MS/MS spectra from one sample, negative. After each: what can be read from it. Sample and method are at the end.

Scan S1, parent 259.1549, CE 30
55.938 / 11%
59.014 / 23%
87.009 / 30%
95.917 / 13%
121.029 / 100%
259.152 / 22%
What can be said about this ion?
Composition C13H23O5-; not identified further. (p = 0.99). Retention 21.1 min.
Peaks: 121.029 C7H5O2-; 87.009 C3H3O3-; 59.014 C2H3O2-

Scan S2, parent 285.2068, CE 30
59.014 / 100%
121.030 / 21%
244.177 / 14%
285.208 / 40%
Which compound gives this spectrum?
Composition C16H29O4-; not identified further. (p = 0.97). Retention 21.2 min.
Peaks: 285.208 precursor; 121.030 C7H5O2-; 59.014 C2H3O2-

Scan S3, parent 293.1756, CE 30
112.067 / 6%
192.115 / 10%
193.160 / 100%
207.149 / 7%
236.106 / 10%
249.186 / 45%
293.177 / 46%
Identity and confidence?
Composition C17H25O4-; not identified further. (p = 0.99). Retention 21.2 min.
Peaks: 293.177 precursor; 249.186 C16H25O2-; 193.160 C13H21O-; 192.115 C12H16O2-•

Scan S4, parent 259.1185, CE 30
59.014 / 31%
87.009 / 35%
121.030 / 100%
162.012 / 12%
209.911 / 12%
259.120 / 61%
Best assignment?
Composition C12H19O6-; not identified further. (p = 0.94). Retention 21.3 min.
Peaks: 259.120 precursor; 121.030 C7H5O2-; 87.009 C3H3O3-; 59.014 C2H3O2-

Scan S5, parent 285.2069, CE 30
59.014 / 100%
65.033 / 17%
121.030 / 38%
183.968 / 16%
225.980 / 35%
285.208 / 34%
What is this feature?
Composition C16H29O4-; not identified further. (p = 0.97). Retention 21.3 min.
Peaks: 285.208 precursor; 121.030 C7H5O2-; 59.014 C2H3O2-

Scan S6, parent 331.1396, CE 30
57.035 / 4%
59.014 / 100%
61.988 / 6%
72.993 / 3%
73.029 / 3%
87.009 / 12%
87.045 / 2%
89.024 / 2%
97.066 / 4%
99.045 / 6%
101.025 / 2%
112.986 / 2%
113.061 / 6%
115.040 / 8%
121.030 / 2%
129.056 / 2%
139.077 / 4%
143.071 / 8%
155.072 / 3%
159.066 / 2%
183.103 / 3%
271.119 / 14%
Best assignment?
Composition C15H23O8-; not identified further. (p = 0.99). Retention 21.1 min.
Peaks: 271.119 C13H19O6-; 143.071 C7H11O3-; 115.040 C5H7O3-; 113.061 C6H9O2-; 99.045 C5H7O2-; 87.009 C3H3O3-; 59.014 C2H3O2-; 57.035 C3H5O-

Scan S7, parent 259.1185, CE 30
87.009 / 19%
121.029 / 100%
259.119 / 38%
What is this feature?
Composition C12H19O6-; not identified further. (p = 0.94). Retention 21.1 min.
Peaks: 259.119 precursor; 121.029 C7H5O2-; 87.009 C3H3O3-

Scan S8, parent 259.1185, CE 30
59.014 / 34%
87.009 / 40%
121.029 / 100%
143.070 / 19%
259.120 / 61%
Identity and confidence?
Composition C12H19O6-; not identified further. (p = 0.94). Retention 21.0 min.
Peaks: 259.120 precursor; 121.029 C7H5O2-; 87.009 C3H3O3-; 59.014 C2H3O2-

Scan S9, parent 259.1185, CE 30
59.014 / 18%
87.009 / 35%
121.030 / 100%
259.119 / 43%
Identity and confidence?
Composition C12H19O6-; not identified further. (p = 0.94). Retention 21.2 min.
Peaks: 259.119 precursor; 121.030 C7H5O2-; 87.009 C3H3O3-; 59.014 C2H3O2-

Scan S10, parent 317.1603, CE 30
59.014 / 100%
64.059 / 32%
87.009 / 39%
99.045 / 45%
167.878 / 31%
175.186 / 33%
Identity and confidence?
Composition C15H25O7-; not identified further. (p = 0.95). Retention 21.2 min.
Peaks: 99.045 C5H7O2-; 87.009 C3H3O3-; 59.014 C2H3O2-

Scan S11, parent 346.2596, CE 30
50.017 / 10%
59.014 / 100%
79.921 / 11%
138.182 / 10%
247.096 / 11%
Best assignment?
Composition C18H36NO5-; not identified further. (p = 0.95). Retention 21.1 min.
Peaks: 59.014 C2H3O2-; 50.017 C4H2-•

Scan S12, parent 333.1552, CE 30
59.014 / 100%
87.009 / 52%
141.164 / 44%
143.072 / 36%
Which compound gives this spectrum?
Composition C15H25O8-; not identified further. (p = 0.90). Retention 21.0 min.
Peaks: 143.072 C7H11O3-; 141.164 C10H21-; 87.009 C3H3O3-; 59.014 C2H3O2-

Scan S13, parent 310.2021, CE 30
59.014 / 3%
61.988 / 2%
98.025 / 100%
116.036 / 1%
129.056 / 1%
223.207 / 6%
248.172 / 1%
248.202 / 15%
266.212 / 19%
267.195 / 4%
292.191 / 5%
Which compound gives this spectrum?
Ion C17H28NO4-, likely [M-H]- of C17H29NO4; structure open. (p = 0.86). Retention 21.1 min.
Peaks: 292.191 C17H26NO3-; 266.212 C16H28NO2-; 248.202 C16H26NO-; 223.207 C15H27O-; 98.025 C4H4NO2-

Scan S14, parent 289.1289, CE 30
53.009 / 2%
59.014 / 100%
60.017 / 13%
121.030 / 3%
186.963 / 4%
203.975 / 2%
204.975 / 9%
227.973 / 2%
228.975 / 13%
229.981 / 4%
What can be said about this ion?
Composition C13H21O7-; not identified further. This ion alone may not settle the call. (p = 0.97). Retention 21.1 min.
Peaks: 59.014 C2H3O2-

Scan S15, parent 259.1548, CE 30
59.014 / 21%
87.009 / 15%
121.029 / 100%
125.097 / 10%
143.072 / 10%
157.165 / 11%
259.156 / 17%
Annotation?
Composition C13H23O5-; not identified further. (p = 1.00). Retention 21.2 min.
Peaks: 259.156 precursor; 143.072 C7H11O3-; 125.097 C8H13O-; 121.029 C7H5O2-; 87.009 C3H3O3-; 59.014 C2H3O2-

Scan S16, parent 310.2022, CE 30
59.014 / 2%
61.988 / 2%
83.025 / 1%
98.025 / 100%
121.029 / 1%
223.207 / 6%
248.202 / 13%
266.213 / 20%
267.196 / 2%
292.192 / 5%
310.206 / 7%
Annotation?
Ion C17H28NO4-, likely [M-H]- of C17H29NO4; structure open. (p = 0.86). Retention 21.2 min.
Peaks: 292.192 C17H26NO3-; 266.213 C16H28NO2-; 248.202 C16H26NO-; 223.207 C15H27O-; 98.025 C4H4NO2-

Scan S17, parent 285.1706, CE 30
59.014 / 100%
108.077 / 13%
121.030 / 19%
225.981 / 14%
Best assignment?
Composition C15H25O5-; not identified further. (p = 0.92). Retention 21.0 min.
Peaks: 121.030 C7H5O2-; 59.014 C2H3O2-

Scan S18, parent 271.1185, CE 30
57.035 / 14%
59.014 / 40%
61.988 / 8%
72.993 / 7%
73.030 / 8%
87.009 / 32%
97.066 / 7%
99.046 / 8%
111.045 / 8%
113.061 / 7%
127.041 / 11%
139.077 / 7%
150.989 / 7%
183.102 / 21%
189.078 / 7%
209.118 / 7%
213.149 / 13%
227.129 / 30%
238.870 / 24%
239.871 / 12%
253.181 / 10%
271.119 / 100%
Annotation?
Composition C13H19O6-; not identified further. (p = 0.97). Retention 21.2 min.
Peaks: 271.119 precursor; 227.129 C12H19O4-; 209.118 C12H17O3-; 183.102 C10H15O3-; 139.077 C8H11O2-; 127.041 C6H7O3-; 113.061 C6H9O2-; 111.045 C6H7O2-; 99.046 C5H7O2-; 97.066 C6H9O-; 87.009 C3H3O3-; 73.030 C3H5O2-; 72.993 C2HO3-; 59.014 C2H3O2-; 57.035 C3H5O-

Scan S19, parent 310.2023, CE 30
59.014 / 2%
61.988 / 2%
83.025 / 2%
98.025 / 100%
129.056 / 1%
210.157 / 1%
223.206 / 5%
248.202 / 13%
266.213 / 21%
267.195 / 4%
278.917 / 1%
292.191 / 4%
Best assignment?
Ion C17H28NO4-, likely [M-H]- of C17H29NO4; structure open. (p = 0.86). Retention 21.3 min.
Peaks: 266.213 C16H28NO2-; 248.202 C16H26NO-; 223.206 C15H27O-; 98.025 C4H4NO2-

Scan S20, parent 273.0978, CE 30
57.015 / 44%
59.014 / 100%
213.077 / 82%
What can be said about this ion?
Composition C12H17O7-; not identified further. (p = 0.90). Retention 21.0 min.
Peaks: 213.077 C10H13O5-; 59.014 C2H3O2-

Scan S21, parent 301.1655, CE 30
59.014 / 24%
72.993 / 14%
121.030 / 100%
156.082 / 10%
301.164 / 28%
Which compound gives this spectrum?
Composition C15H25O6-; not identified further. (p = 0.96). Retention 21.2 min.
Peaks: 301.164 precursor; 121.030 C7H5O2-; 72.993 C2HO3-; 59.014 C2H3O2-

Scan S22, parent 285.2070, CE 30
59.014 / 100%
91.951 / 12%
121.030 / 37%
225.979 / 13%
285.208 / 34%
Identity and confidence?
Composition C16H29O4-; not identified further. (p = 0.99). Retention 21.1 min.
Peaks: 285.208 precursor; 121.030 C7H5O2-; 59.014 C2H3O2-

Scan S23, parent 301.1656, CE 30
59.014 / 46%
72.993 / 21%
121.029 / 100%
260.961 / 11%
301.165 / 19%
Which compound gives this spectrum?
Composition C15H25O6-; not identified further. (p = 0.96). Retention 21.0 min.
Peaks: 301.165 precursor; 121.029 C7H5O2-; 72.993 C2HO3-; 59.014 C2H3O2-

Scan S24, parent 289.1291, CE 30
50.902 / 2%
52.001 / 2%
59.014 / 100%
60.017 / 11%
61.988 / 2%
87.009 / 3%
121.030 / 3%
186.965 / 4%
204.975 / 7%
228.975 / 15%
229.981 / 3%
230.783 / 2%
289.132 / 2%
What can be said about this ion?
Composition C13H21O7-; not identified further. This ion alone may not settle the call. (p = 0.91). Retention 21.0 min.
Peaks: 289.132 precursor; 59.014 C2H3O2-

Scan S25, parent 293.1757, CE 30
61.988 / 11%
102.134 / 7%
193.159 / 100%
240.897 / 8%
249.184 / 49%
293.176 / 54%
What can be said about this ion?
Composition C17H25O4-; not identified further. (p = 0.98). Retention 21.3 min.
Peaks: 293.176 precursor; 193.159 C13H21O-

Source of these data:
Organism or sample type: Caenorhabditis elegans
Instrument: Thermo Orbitrap ID-X Tribrid
Sample: genotype: osm-8(dr170) mutant; method: negative mode lipidomics, C18; time: day 1 adult; material: whole worms (day 1 adults); medium: NGM plates with OP50, 51 mM NaCl; sample source: C.Elegans tissue
Title: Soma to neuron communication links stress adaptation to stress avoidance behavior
